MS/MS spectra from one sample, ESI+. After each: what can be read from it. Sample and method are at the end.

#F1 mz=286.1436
55.055 10 (C4H7+) / 83.050 4 (C5H7O+) / 84.081 2 / 101.060 19 (C5H9O2+) / 186.092 65 (C12H12NO+) / 187.095 5 / 286.144 100 (precursor)
Interpretation: The ion is C17H20NO3+. RT 130 s.

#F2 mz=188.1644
55.055 9 (C4H7+) / 71.086 5 (C5H11+) / 83.049 5 (C5H7O+) / 88.022 26 / 88.112 7 (C5H14N+) / 100.076 18 (C5H10NO+ (loss of C5H12O)) / 101.060 30 (C5H9O2+ (loss of C5H13N)) / 114.091 5 (C6H12NO+ (loss of C4H10O)) / 146.060 20 / 170.154 7 (C10H20NO+ (loss of H2O)) / 188.164 100 (precursor)
Interpretation: C10H22NO2+; most likely C10H21NO2 as [M+H]+. No structure assigned. RT 81 s.

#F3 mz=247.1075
84.081 3 / 130.065 5 (C9H8N+) / 132.081 4 / 144.081 14 (C10H10N+) / 146.060 12 (C9H8NO+) / 156.081 100 (C11H10N+ (loss of C2H5NO3)) / 157.084 4 / 160.076 6 (C10H10NO+ (loss of C3H5NO2)) / 168.081 5 (C12H10N+ (loss of CH5NO3)) / 170.060 11 (C11H8NO+ (loss of C2H7NO2)) / 174.092 19 (C11H12NO+ (loss of C2H3NO2)) / 183.093 3 / 184.076 12 (C12H10NO+ (loss of CH5NO2)) / 188.071 18 (C11H10NO2+ (loss of C2H5NO)) / 202.086 5 (C12H12NO2+ (loss of CH3NO)) / 212.071 4 / 220.096 3 / 230.082 31 (C13H12NO3+ (loss of NH3))
Interpretation: C13H15N2O3+; most likely C13H14N2O3 as [M+H]+. No structure assigned. RT 86 s.
Chance of each structure for C13H14N2O3 [M+H]+: O=C(O)C1Cc2c([nH]c3ccccc23)C(CO)N1, p=0.43; 2-amino-5-(1H-indol-3-yl)-4-oxopentanoic acid, NC(CC(=O)Cc1c[nH]c2ccccc12)C(=O)O, p=0.04; not listed, p=0.53

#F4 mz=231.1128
72.081 3 / 74.024 3 (C2H4NO2+) / 84.081 2 / 84.960 9 / 102.055 5 (C4H8NO2+) / 130.065 23 (C9H8N+ indolylmethyl (quinolinium)) / 144.081 17 (C10H10N+ (loss of C3H5NO2)) / 146.060 16 (C9H8NO+ (loss of C4H7NO)) / 154.065 3 (C11H8N+ (loss of C2H7NO2)) / 158.097 100 (C11H12N+ (loss of C2H3NO2)) / 168.081 19 (C12H10N+ (loss of CH5NO2)) / 170.097 3 (C12H12N+ (loss of CH3NO2)) / 188.071 33 (C11H10NO2+ (loss of C2H5N)) / 192.911 4 / 200.168 2 / 210.922 3 / 214.087 22 (C13H12NO2+ (loss of NH3)) / 231.113 14 (precursor)
Interpretation: Level 2: Tetrahydroharman-3-carboxylic acid | C13H14N2O2 | [M+H]+ | CC1NC(C(=O)O)Cc2c1[nH]c1ccccc21. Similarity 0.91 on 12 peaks. RT 117 s.

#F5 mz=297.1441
55.055 4 (C4H7+) / 59.991 3 / 83.049 4 (C5H7O+) / 86.097 5 (C5H12N+) / 97.076 5 (C5H9N2+) / 100.076 30 (C5H10NO+) / 101.894 3 / 108.044 6 (C6H6NO+) / 114.091 5 (C6H12NO+) / 126.055 25 (C6H8NO2+) / 166.050 15 (C8H8NO3+) / 197.129 9 (C10H17N2O2+) / 205.874 4 / 232.928 15 / 250.939 7 / 251.140 20 (C13H19N2O3+ (loss of CH2O2)) / 297.145 100 (precursor)
Interpretation: Ion formula probably C14H21N2O5+. RT 76 s.

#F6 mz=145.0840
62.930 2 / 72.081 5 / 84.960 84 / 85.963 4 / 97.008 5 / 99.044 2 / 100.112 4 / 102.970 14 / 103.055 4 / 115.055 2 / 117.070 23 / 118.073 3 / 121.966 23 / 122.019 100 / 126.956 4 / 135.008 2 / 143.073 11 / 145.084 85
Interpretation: No confident match or formula. RT 75 s.

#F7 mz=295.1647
55.055 11 (C4H7+) / 59.050 3 (C3H7O+) / 83.049 7 (C5H7O+) / 84.081 9 (C5H10N+) / 100.076 13 (C5H10NO+) / 101.060 26 (C5H9O2+) / 112.076 2 (C6H10NO+) / 126.964 2 / 138.091 4 (C8H12NO+) / 140.070 2 (C7H10NO2+) / 149.107 10 (C9H13N2+) / 150.092 2 (C9H12NO+) / 177.103 20 (C10H13N2O+) / 178.086 9 (C10H12NO2+) / 178.105 3 / 195.113 14 (C10H15N2O2+) / 277.154 2 (C15H21N2O3+ (loss of H2O)) / 295.165 100 (precursor)
Interpretation: The ion is C15H23N2O4+. RT 66 s.

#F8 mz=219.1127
63.907 3 / 103.992 2 / 109.861 2 / 113.993 2 / 129.902 3 / 152.993 2 / 160.076 100 (C10H10NO+ (loss of C2H5NO)) / 161.079 3 / 202.098 10 / 219.113 9 (precursor)
Interpretation: C12H15N2O2+; most likely C12H14N2O2 as [M+H]+. No structure assigned. RT 113 s.
Chance of each structure for C12H14N2O2 [M+H]+: N-Acetylserotonin, CC(=O)NCCc1c[nH]c2ccc(O)cc12, p=0.18; not listed, p=0.82

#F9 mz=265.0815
55.055 4 / 72.081 24 / 84.081 8 / 91.020 4 / 113.041 4 / 130.087 6 / 164.072 24 (C9H10NO2+) / 177.067 31 (C9H9N2O2+ (loss of C3H4O3)) / 219.078 9 (C11H11N2O3+ (loss of CH2O2)) / 221.056 53 (C10H9N2O4+ (loss of C2H4O)) / 226.894 4 / 247.072 100 (C12H11N2O4+ (loss of H2O)) / 247.094 7 / 265.082 80 (precursor)
Interpretation: Ion formula probably C12H13N2O5+. RT 119 s.

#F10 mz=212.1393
70.065 3 / 79.910 3 / 84.081 6 (C5H10N+) / 88.076 5 (C4H10NO+) / 100.076 4 (C5H10NO+) / 126.103 5 (C6H12N3+ (loss of C4H6O2)) / 149.166 3 / 150.092 27 (C9H12NO+ (loss of CH6N2O)) / 151.095 3 / 166.087 5 (C9H12NO2+ (loss of CH6N2)) / 168.102 5 (C9H14NO2+ (loss of CH4N2)) / 176.072 4 / 194.082 19 / 194.129 71 (C10H16N3O+ (loss of H2O)) / 212.141 100 (precursor)
Interpretation: Ion formula probably C10H18N3O2+. RT 124 s.

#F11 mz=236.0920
53.997 5 (C2NO+) / 55.055 9 (C4H7+) / 84.081 8 (C5H10N+) / 101.060 13 (C5H9O2+) / 105.075 8 / 108.044 27 (C6H6NO+) / 114.966 8 / 146.061 7 (C9H8NO+ (loss of C3H6O3)) / 155.869 8 / 160.078 10 / 179.926 8 / 190.086 13 (C11H12NO2+ (loss of CH2O2)) / 208.097 100 (C11H14NO3+ (loss of CO)) / 218.081 37 (C12H12NO3+ (loss of H2O)) / 236.091 13 (precursor)
Interpretation: The ion is C12H14NO4+. RT 95 s.

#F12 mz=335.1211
84.081 4 (C5H10N+) / 90.972 3 / 127.039 7 (C6H7O3+) / 143.921 4 / 177.143 4 / 195.042 4 / 217.097 4 (C12H13N2O2+) / 222.270 4 / 251.779 4 / 275.100 21 (C12H16N2NaO4+ (loss of C2H4O2)) / 335.122 100 (precursor)
Interpretation: The ion is C14H20N2NaO6+. This ion alone may not settle the call. RT 103 s.

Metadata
Sample origin: Rattus norvegicus
Instrument: Q Exactive
Study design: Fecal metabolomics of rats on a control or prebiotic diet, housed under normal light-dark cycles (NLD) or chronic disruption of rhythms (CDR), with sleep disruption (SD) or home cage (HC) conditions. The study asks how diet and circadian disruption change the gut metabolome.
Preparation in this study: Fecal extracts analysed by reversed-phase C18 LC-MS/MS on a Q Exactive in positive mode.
Treatment: control diet
Material: feces
Data set: ONR Primary - Rat - fecal
Keywords: ONR, Stool, metabolomics, sleep, GNPS
